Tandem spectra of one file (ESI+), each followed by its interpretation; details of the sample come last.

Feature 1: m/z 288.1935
S, >30%: [159.0674 [C10H9NO+•]]
M, 5-30%: [130.0638, 144.0411, 158.0590, 160.0708, 162.0547 [C9H8NO2+], 172.0760 [C11H10NO+], 175.0632, 184.0750, 186.0892, 187.0950, 288.1938 [precursor]]
W, <5%: [145.0441, 173.0781, 188.0669, 199.0918]
Best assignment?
Composition C18H26NO2+; not identified further. Likely class: Quinolines and derivatives. Eluted at 5.6 min.

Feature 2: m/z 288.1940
S, >30%: [175.0621, 188.0703, 288.1952 [precursor]]
M, 5-30%: [130.0640, 146.0600 [C9H8NO+], 147.0663, 148.0767, 176.0644, 186.0574, 189.0722]
W, <5%: [104.0472, 117.0612, 123.0492, 125.0005, 129.0215, 133.0533, 140.9133, 144.0853, 146.0927, 158.0543, 162.0517, 165.0000, 172.0794, 175.9677, 177.0765, 201.0824, 202.0877, 214.0932, 228.1362, 230.1147]
Best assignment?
Composition C18H26NO2+; not identified further. Likely class: Quinolines and derivatives. Eluted at 6.2 min.

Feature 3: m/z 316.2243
S, >30%: [159.0671 [C10H9NO+•], 162.0536, 316.2253 [precursor]]
M, 5-30%: [130.0623, 133.0988, 144.0445 [C9H6NO+], 160.0685, 172.0739, 173.0793, 175.0590, 186.0898, 188.0686, 189.0739, 200.1065 [C13H14NO+], 242.1693, 298.2137, 314.2045]
W, <5%: [92.0589, 97.0970, 116.0486 [C8H6N+], 125.0290, 135.1164 [C10H15+], 149.0616, 158.0579, 163.0567, 170.0551, 174.0543 [C10H8NO2+], 187.0524, 214.0896, 214.1194, 231.0617, 246.1066, 250.9476, 256.1633, 270.1942, 275.1533]
What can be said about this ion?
Ion C20H30NO2+, likely [M+H]+ of C20H29NO2; structure open. Likely class: Quinolines and derivatives. Eluted at 6.4 min.
Candidates for C20H29NO2 [M+H]+, with the chance of each: CCCCCCCCCCCc1cc(O)c2ccccc2[n+]1[O-] (in silico) 13% | something else 87%

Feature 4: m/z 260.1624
S, >30%: [146.0600 [C9H8NO+], 175.0618, 188.0714]
M, 5-30%: [130.0681, 132.9682, 133.0522, 140.9155, 147.0665, 148.0689, 159.0733, 162.0634, 169.0402, 174.0528, 175.9409, 176.0680, 178.0896, 186.0506, 189.0730, 202.0846, 260.1635 [precursor]]
W, <5%: [91.0524, 103.0554, 104.0450, 120.9948, 131.0647, 131.9633, 146.1165, 168.9238, 173.0824, 177.0654, 202.1156, 217.0275, 217.1974, 231.1014, 240.8129, 258.1449]
Best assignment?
Ion C16H22NO2+, likely [M+H]+ of C16H21NO2; structure open. Likely class: Quinolines and derivatives. Eluted at 7.9 min.
Candidates for C16H21NO2 [M+H]+, with the chance of each: 2-heptyl-3-hydroxy-4(1H)-Quinolone, CCCCCCCc1nc2ccccc2c(O)c1O 39% | something else 61%

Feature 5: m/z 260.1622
S, >30%: [146.0588, 175.0620, 188.0679]
M, 5-30%: [45.0341 [C2H5O+], 117.0549, 119.0668, 119.0841, 128.0430, 133.0535, 147.0669 [C9H9NO+•], 148.0734, 150.9696, 158.0569, 159.0662, 162.0582, 174.0505, 176.0680, 177.0685, 189.0640, 260.1627 [precursor]]
W, <5%: [127.0570, 130.0606, 142.0680, 144.0770, 159.0386, 161.0452, 162.0272, 163.0618, 176.2106, 186.0586, 190.0755, 215.1336, 232.1402, 248.1117]
Best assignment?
Ion C16H22NO2+, likely [M+H]+ of C16H21NO2; structure open. Likely class: Quinolines and derivatives. Eluted at 7.9 min.
Candidates for C16H21NO2 [M+H]+, with the chance of each: 2-heptyl-3-hydroxy-4(1H)-Quinolone, CCCCCCCc1nc2ccccc2c(O)c1O 40% | something else 60%

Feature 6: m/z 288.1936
S, >30%: [175.0620, 288.1968 [precursor]]
M, 5-30%: [133.0559, 146.0604 [C9H8NO+], 147.0693, 158.0546, 162.0552 [C9H8NO2+], 171.8007, 176.0689, 186.0513, 188.0704, 189.0791, 202.0841]
W, <5%: [104.0495 [C7H6N+], 110.0493, 111.0132, 129.8929, 130.0658 [C9H8N+], 133.0238, 165.0233, 174.0534, 177.0700, 184.0689, 190.0833, 192.0572, 198.0848, 203.0902, 204.0976, 211.0460, 214.0209, 214.0674, 251.1285, 272.1344, 274.1494, 286.1769]
Best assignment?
Composition C18H26NO2+; not identified further. Likely class: Quinolines and derivatives. Eluted at 8.4 min.

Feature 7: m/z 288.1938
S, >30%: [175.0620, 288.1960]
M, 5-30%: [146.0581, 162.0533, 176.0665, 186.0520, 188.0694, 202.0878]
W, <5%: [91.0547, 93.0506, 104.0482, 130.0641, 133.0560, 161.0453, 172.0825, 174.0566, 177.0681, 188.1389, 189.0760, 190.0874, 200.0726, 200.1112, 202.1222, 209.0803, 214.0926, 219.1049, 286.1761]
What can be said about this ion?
Composition C18H26NO2+; not identified further. Likely class: Quinolines and derivatives. Eluted at 8.9 min.

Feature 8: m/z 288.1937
S, >30%: [175.0620, 288.1950 [precursor]]
M, 5-30%: [133.0534, 146.0574, 147.0674 [C9H9NO+•], 176.0683, 186.0528, 188.0701, 286.1755]
W, <5%: [130.0678, 148.0737, 162.0524, 203.0967, 204.1056, 230.1153, 240.8720, 250.9579, 258.1482, 267.8562, 276.1746]
What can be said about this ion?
Composition C18H26NO2+; not identified further. Likely class: Quinolines and derivatives. Eluted at 9.2 min.

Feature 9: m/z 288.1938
S, >30%: [175.0620, 288.1950 [precursor]]
M, 5-30%: [146.0601 [C9H8NO+], 147.0663, 176.0648, 186.0548, 188.0683]
W, <5%: [125.0629, 158.0661, 177.0803, 187.0589, 189.0757, 190.0793, 194.8620, 200.0677, 230.1053, 262.1357, 286.1785]
Which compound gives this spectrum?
Composition C18H26NO2+; not identified further. Likely class: Quinolines and derivatives. Eluted at 10.0 min.

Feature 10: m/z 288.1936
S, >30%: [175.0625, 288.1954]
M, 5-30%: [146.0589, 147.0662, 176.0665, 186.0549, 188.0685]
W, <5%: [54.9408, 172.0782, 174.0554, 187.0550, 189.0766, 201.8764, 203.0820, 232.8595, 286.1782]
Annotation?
Composition C18H26NO2+; not identified further. Likely class: Quinolines and derivatives. Eluted at 10.1 min.

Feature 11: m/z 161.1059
S, >30%: [145.0753 [C9H9N2+], 146.0844 [C9H10N2+•]]
M, 5-30%: [75.8970, 93.0578, 104.0523, 105.0553, 107.0690, 117.0574, 118.0625, 119.0706, 120.0811 [C8H10N+], 121.0822, 125.9782, 130.0603, 131.0592, 132.0660, 133.0759 [C8H9N2+], 134.0933, 135.0979, 144.0739, 145.9025, 145.9361, 146.0346, 147.0926 [C9H11N2+], 148.1026, 159.0884, 161.1042]
W, <5%: [122.0383, 146.8625, 158.0963]
What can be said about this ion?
Composition C10H13N2+; not identified further. Eluted at 11.0 min.

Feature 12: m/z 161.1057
S, >30%: [145.0751 [C9H9N2+], 146.0832 [C9H10N2+•]]
M, 5-30%: [85.1082, 93.0712, 104.0479, 105.0481, 106.0623, 117.0437, 117.0600, 118.0688, 120.0820, 129.0459, 130.0616, 131.0627, 132.0646, 132.0856, 134.0735, 134.0982, 135.1095, 144.0761, 147.0860, 147.0975, 148.1089, 159.0906, 161.1043]
W, <5%: [91.0542 [C7H7+], 102.0924, 119.0598 [C7H7N2+], 121.0822, 126.9623, 133.0754 [C8H9N2+], 136.0567, 145.9721, 146.1764]
What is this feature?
Ion C10H13N2+, likely [M+H]+ of C10H12N2; structure open. Eluted at 11.7 min.

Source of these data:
Species named by the depositors: Bacteria
MS platform: maXis
Medium: ISP2
Health: cystic fibrosis
Material: bacterial culture
Method: maXis LC-MS/MS
Project: CF sputum bacterial isolates
Tags: Cystic Fibrosis isolates
Accession: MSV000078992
